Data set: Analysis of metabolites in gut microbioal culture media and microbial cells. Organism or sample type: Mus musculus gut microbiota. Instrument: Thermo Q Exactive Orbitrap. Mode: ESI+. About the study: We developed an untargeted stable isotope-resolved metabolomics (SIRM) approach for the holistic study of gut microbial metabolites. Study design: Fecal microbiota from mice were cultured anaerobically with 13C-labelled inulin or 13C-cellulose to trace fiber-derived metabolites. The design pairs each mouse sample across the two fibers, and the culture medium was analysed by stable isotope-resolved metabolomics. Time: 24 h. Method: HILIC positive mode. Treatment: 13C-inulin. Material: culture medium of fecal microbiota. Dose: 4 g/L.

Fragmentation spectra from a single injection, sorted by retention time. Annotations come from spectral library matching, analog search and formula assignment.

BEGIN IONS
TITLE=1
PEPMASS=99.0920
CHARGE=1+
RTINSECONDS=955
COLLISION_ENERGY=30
55.055 11 C4H7+
56.050 24 C3H6N+
57.071 2 C4H9+
58.066 21 C3H8N+
70.066 2 C4H8N+
72.045 3
72.081 7 C4H10N+
82.029 1
82.066 27 C5H8N+
83.086 4
97.040 1
97.065 2
97.076 3
99.092 100 C5H11N2+ (precursor)
END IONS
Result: The ion is C5H11N2+.

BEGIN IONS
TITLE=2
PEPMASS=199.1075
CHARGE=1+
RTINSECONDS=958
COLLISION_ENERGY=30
70.066 3 C4H8N+
72.081 2
84.081 7 C5H10N+
109.076 47 C6H9N2+
110.080 3
115.050 3 C4H7N2O2+
123.081 3 C8H11O+
129.102 3 C6H13N2O+
143.045 3 C5H7N2O3+
169.097 2 C8H13N2O2+
171.113 2 C8H15N2O2+
181.097 4 C9H13N2O2+
184.084 1
199.107 100 C9H15N2O3+ (precursor)
END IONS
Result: The ion is C9H15N2O3+.

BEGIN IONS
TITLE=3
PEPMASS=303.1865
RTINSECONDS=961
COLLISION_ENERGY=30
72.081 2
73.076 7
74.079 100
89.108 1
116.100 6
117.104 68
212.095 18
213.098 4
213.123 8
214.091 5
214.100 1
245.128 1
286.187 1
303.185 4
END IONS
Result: No confident match or formula.

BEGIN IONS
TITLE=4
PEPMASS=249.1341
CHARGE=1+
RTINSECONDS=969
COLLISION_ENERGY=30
72.081 10 C4H10N+
84.081 6 C5H10N+
89.108 5 C4H13N2+
110.071 21 C5H8N3+
160.006 4
166.061 9 C7H8N3O2+
176.118 9 C10H14N3+
204.113 3 C11H14N3O+
221.139 15
231.124 3 C12H15N4O+
232.108 3 C12H14N3O2+
241.987 3
247.165 3
249.134 100 C12H17N4O2+ (precursor)
END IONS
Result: The ion is C12H17N4O2+.

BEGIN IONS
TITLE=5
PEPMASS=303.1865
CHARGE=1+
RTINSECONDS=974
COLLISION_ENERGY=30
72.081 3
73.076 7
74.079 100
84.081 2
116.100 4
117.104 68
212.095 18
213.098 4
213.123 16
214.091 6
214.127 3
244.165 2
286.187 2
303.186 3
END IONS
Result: Not annotated.

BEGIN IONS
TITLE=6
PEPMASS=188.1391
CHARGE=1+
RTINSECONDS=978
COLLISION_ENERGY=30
70.066 13 C4H8N+
72.082 100 C4H10N+
84.081 22 C5H10N+
89.108 10 C4H13N2+
99.092 9 C5H11N2+
113.108 8 C6H13N2+
116.071 24 C5H10NO2+
117.066 16 C4H9N2O2+
129.139 10 C7H17N2+
130.086 17 C6H12NO2+
169.097 13
171.113 14 C8H15N2O2+
171.149 9
188.139 13 C8H18N3O2+ (precursor)
END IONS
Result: Ion C8H18N3O2+, likely [M+H]+ of C8H17N3O2; structure open.
Chance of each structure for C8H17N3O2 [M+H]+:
CC(=O)NCC(=O)NCCCCN (in silico) 0.19
something else 0.81

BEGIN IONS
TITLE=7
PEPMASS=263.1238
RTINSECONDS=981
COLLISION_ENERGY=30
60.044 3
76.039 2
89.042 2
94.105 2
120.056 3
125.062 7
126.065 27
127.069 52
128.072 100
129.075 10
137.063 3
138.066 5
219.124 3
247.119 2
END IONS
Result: Unknown.

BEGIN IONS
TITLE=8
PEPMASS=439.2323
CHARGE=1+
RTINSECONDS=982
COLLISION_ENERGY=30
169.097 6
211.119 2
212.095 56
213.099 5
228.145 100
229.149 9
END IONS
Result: Not annotated.

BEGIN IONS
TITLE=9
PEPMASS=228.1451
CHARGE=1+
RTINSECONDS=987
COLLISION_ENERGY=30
60.056 5
140.118 1
141.102 8 C7H13N2O+
168.113 5 C8H14N3O+
169.097 88 C8H13N2O2+
170.100 7
186.123 2
194.092 1
211.119 17 C9H15N4O2+
212.122 2
228.145 100 C9H18N5O2+ (precursor)
END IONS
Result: Ion C9H18N5O2+, likely [M+H]+ of C9H17N5O2; structure open. Likely class: Carboxylic acids and derivatives.
Chance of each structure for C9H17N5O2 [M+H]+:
CC1NC(=O)C(CCCNC(=N)N)NC1=O (in silico) 0.15
CCN1C(=O)NC(=O)C1CCCN=C(N)N 0.03
something else 0.82

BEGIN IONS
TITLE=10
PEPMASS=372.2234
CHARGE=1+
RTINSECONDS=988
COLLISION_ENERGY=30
84.081 52 C5H10N+
89.108 9 C4H13N2+
101.108 10 C5H13N2+
129.102 76 C6H13N2O+
147.113 44 C6H15N2O2+
167.082 9 C8H11N2O2+
198.123 20 C9H16N3O2+
209.092 69 C10H13N2O3+
226.118 72 C10H16N3O3+
227.122 10
240.181 9 C11H22N5O+
244.129 18 C10H18N3O4+
354.213 41 C16H28N5O4+
372.223 100 C16H30N5O5+ (precursor)
END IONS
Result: The ion is C16H30N5O5+.

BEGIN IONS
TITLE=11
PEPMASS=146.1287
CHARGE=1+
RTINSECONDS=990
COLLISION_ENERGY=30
58.066 6 C3H8N+
72.081 96 C4H10N+
73.085 4
75.092 8 C3H11N2+
84.081 100 C5H10N+
100.022 3
100.112 12
112.112 21
113.116 2
129.102 13 C6H13N2O+
129.139 20
130.086 69
130.142 2
146.129 5 C6H16N3O+ (precursor)
END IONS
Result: The ion is C6H16N3O+. Likely class: Carboxylic acids and derivatives.
Chance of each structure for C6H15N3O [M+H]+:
2-amino-N-(4-aminobutyl)acetamide, NCCCCNC(=O)CN 0.34
2-(4-aminobutylamino)acetamide, NCCCCNCC(N)=O 0.19
something else 0.47

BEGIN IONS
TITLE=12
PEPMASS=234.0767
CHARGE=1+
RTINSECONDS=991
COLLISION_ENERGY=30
70.066 4
72.081 22 C4H10N+
84.081 9 C5H10N+
89.108 11
112.073 19 C4H11NNaO+
112.112 5 C7H14N+
120.972 5
129.139 3
144.993 100 C3H6NaO3S+
145.996 3
161.128 5
179.106 4
186.088 5
234.077 56 C7H17NNaO4S+ (precursor)
END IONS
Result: Ion C7H17NNaO4S+, likely [M+Na]+ of C7H17NO4S; structure open. Likely class: Organic sulfonic acids and derivatives.
Chance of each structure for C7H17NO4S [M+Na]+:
C[N+](C)(CCO)CCCS(=O)(=O)[O-] 0.40
CCN(CCO)CCCS(=O)(=O)O (in silico) 0.04
something else 0.56

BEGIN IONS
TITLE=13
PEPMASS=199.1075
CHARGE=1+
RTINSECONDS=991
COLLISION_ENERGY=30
70.066 19 C4H8N+
72.082 24 C4H10N+
74.097 16 C4H12N+
84.081 46 C5H10N+
109.076 42 C6H9N2+
123.081 58 C8H11O+
129.102 39 C6H13N2O+
141.054 10 C7H9O3+
141.102 26 C7H13N2O+
154.159 10
181.097 13 C9H13N2O2+
181.122 19
197.128 22
199.108 100 C9H15N2O3+ (precursor)
END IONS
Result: The ion is C9H15N2O3+.

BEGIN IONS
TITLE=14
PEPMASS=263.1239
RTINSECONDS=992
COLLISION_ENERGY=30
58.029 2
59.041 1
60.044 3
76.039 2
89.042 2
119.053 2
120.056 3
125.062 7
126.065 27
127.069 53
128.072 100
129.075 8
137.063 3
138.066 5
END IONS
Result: Not annotated.

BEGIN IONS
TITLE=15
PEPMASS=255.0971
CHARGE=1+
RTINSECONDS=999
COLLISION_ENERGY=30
55.019 1
57.034 3 C3H5O+
73.029 2 C3H5O2+
85.029 2 C4H5O2+
115.039 3 C5H7O3+
123.055 100 C6H7N2O+
124.059 8
133.050 5 C5H9O4+
END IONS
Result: Level 2: Nicotinamide riboside | C11H15N2O5 | [M]+ | OCC1OC([n+]2cccc(C(N)=O)c2)C(O)C1O Regioisomers cannot be ruled out by MS2.

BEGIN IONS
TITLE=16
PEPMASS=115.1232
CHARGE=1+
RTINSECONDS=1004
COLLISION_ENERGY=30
55.055 58 C4H7+
56.014 4
58.066 7 C3H8N+
68.050 5
70.066 42 C4H8N+
72.081 100 C4H10N+
73.040 4
73.085 5
96.081 13
97.065 5
98.060 78
98.097 9 C6H12N+
99.064 13
113.108 12
END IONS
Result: The ion is C6H15N2+.

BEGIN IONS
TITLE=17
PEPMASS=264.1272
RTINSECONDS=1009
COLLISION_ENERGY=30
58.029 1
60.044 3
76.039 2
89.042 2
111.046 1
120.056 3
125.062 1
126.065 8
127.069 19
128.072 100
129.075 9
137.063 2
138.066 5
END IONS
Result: No confident match or formula.

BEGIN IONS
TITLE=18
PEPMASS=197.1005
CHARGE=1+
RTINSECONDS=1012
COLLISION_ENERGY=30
70.066 26 C4H8N+
72.081 66 C4H10N+
109.101 17
123.080 100
137.068 37 C5H10N2NaO+
138.052 49 C5H9NNaO2+
141.091 14
179.090 100 C6H12N4NaO+
180.074 29 C6H11N3NaO2+
180.093 14
181.097 13
181.122 23
195.088 36
197.101 33 C6H14N4NaO2+ (precursor)
END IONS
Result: Ion C6H14N4NaO2+, likely [M+Na]+ of C6H14N4O2; structure open.
Chance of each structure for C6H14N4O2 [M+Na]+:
Arginine, NC(N)=NCCCC(N)C(=O)O 0.17
something else 0.83

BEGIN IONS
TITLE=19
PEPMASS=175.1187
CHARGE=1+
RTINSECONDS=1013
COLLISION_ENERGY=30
60.056 42
61.060 6
70.066 36 C4H8N+
71.069 2
72.081 3 C4H10N+
112.087 4 C5H10N3+
116.071 48 C5H10NO2+
117.074 3
130.097 15 C5H12N3O+
131.101 3
157.108 4 C6H13N4O+
158.092 17 C6H12N3O2+
159.096 3
175.119 100 C6H15N4O2+ (precursor)
END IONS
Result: Putatively Arginine (C6H14N4O2, [M+H]+): N=C(N)NCCCC(N)C(=O)O

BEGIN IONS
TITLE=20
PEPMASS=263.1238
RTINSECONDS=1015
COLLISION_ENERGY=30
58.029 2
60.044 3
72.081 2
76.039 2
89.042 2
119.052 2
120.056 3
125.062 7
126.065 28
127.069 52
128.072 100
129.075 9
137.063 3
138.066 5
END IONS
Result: Unknown.

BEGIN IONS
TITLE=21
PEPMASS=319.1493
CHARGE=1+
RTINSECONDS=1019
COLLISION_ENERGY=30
74.097 1
119.086 1
139.086 2 C7H11N2O+
158.081 1 C7H12NO3+
200.116 2
211.107 1 C10H15N2O3+
219.083 1
228.110 2
229.118 27 C10H17N2O4+
230.121 3
261.123 1
283.129 2 C13H19N2O5+
301.139 1
319.149 100 C13H23N2O7+ (precursor)
END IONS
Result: Tentative composition C13H23N2O7+.
Chance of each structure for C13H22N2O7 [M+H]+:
COC1=C(NCC(O)O)CC(O)(CO)CC1=NC(C)C(=O)O (in silico) 0.07
COC1=C(NC(O)C(C)O)CC(O)(CO)CC1=NCC(=O)O 0.04
something else 0.89

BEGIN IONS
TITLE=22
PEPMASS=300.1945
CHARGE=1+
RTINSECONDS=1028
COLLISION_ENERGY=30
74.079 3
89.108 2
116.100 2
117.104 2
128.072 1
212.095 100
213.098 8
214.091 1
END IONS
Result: No confident match or formula.

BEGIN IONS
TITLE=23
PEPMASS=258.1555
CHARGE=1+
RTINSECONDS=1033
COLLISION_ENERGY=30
60.056 3
123.055 7 C6H7N2O+
155.081 15 C7H11N2O2+
180.113 2
181.097 6 C9H13N2O2+
197.103 10 C8H13N4O2+
198.123 2
199.107 64 C9H15N2O3+
200.111 5
214.129 37 C8H16N5O2+
215.133 2
216.134 2
241.129 14 C10H17N4O3+
258.156 100 C10H20N5O3+ (precursor)
END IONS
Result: Ion C10H20N5O3+, likely [M+H]+ of C10H19N5O3; structure open.
Chance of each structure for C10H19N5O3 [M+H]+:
CC(O)C1NC(=O)C(CCCNC(=N)N)NC1=O (in silico) 0.13
something else 0.87

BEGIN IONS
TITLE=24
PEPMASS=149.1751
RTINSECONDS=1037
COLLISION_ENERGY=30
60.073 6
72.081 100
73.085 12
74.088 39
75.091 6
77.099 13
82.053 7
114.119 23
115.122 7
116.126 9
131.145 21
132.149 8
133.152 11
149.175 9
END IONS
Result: Not annotated.

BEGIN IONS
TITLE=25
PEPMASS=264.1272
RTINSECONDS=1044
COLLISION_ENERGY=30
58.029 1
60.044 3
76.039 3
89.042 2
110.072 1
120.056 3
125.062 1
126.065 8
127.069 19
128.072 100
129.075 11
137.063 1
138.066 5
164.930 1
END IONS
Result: No annotation.

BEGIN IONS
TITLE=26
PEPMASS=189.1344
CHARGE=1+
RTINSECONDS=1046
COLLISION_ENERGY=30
60.056 6
72.081 5 C4H10N+
84.081 13 C5H10N+
86.097 3 C5H12N+
98.060 2 C5H8NO+
116.071 14 C5H10NO2+
126.103 5 C6H12N3+
129.139 2
130.086 16 C6H12NO2+
144.113 46 C6H14N3O+
145.116 4
172.108 17 C7H14N3O2+
173.111 2
189.134 100 C7H17N4O2+ (precursor)
END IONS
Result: Ion C7H17N4O2+, likely [M+H]+ of C7H16N4O2; structure open.
Chance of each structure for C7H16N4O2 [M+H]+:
Homoarginine, N=C(N)NCCCCC(N)C(=O)O 0.19
3-methyl arginine, CC(CCN=C(N)N)C(N)C(=O)O 0.05
5-(diaminomethylideneamino)-2-(methylamino)pentanoic acid, CNC(CCCN=C(N)N)C(=O)O 0.04
something else 0.72

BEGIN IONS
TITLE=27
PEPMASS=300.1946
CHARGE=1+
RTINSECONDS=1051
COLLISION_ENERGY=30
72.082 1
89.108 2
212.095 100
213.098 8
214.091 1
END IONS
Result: Not annotated.

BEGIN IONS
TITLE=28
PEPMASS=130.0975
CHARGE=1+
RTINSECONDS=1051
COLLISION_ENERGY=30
70.066 100 C4H8N+
71.050 7 C4H7O+
72.081 12 C4H10N+
74.024 6
82.066 9
84.045 60 C4H6NO+
84.081 17
86.097 20
112.076 8
112.087 33 C5H10N3+
112.112 12
114.092 17
128.072 35
130.097 21 C5H12N3O+ (precursor)
END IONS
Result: The ion is C5H12N3O+. May be an in-source fragment.

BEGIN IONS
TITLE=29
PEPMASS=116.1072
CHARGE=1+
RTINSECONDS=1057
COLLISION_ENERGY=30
55.055 11 C4H7+
58.066 8 C3H8N+
69.071 3
70.066 23 C4H8N+
71.069 3
72.081 100 C4H10N+
73.076 4
73.085 4
74.079 50
97.065 3
98.097 15 C6H12N+
100.112 15
114.092 19
116.107 6 C6H14NO+ (precursor)
END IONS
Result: The ion is C6H14NO+.

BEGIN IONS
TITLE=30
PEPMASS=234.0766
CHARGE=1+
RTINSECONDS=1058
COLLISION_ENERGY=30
57.071 2
70.066 2
72.081 11 C4H10N+
84.081 5 C5H10N+
112.074 24 C4H11NNaO+
112.112 3
114.103 3
120.972 14
128.082 3
144.993 100 C3H6NaO3S+
163.003 2
165.064 8
179.106 6
234.077 52 C7H17NNaO4S+ (precursor)
END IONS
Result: Ion C7H17NNaO4S+, likely [M+Na]+ of C7H17NO4S; structure open. Likely class: Organic sulfonic acids and derivatives.
Chance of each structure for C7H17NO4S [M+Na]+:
C[N+](C)(CCO)CCCS(=O)(=O)[O-] 0.40
CCN(CCO)CCCS(=O)(=O)O (in silico) 0.04
something else 0.56

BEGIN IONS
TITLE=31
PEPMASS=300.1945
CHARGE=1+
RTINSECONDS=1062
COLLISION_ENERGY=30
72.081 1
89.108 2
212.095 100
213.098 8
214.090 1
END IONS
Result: No annotation.

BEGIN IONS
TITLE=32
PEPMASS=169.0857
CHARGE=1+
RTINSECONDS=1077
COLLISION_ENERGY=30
70.066 4
72.081 6
81.070 21 C6H9+
99.092 6
109.065 100 C7H9O+
110.068 7
111.044 10 C6H7O2+
123.081 30 C8H11O+
125.107 7
127.076 4
141.091 4
152.070 12
167.154 85
169.086 12 C9H13O3+ (precursor)
END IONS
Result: Ion C9H13O3+, likely [M+H]+ of C9H12O3; structure open.

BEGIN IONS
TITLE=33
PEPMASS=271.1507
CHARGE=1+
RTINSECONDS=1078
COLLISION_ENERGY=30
60.056 3
152.082 2 C7H10N3O+
153.066 9 C7H9N2O2+
194.092 5 C9H12N3O2+
195.076 43
195.087 7 C8H11N4O2+
196.080 4
211.119 7 C9H15N4O2+
212.103 52 C9H14N3O3+
213.106 4
237.098 10
254.124 25 C10H16N5O3+
255.128 3
271.151 100 C10H19N6O3+ (precursor)
END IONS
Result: Ion C10H19N6O3+, likely [M+H]+ of C10H18N6O3; structure open.
Chance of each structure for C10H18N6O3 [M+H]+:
N=C(N)NCCCC1NC(=O)C(CC(N)=O)NC1=O (in silico) 0.13
something else 0.87
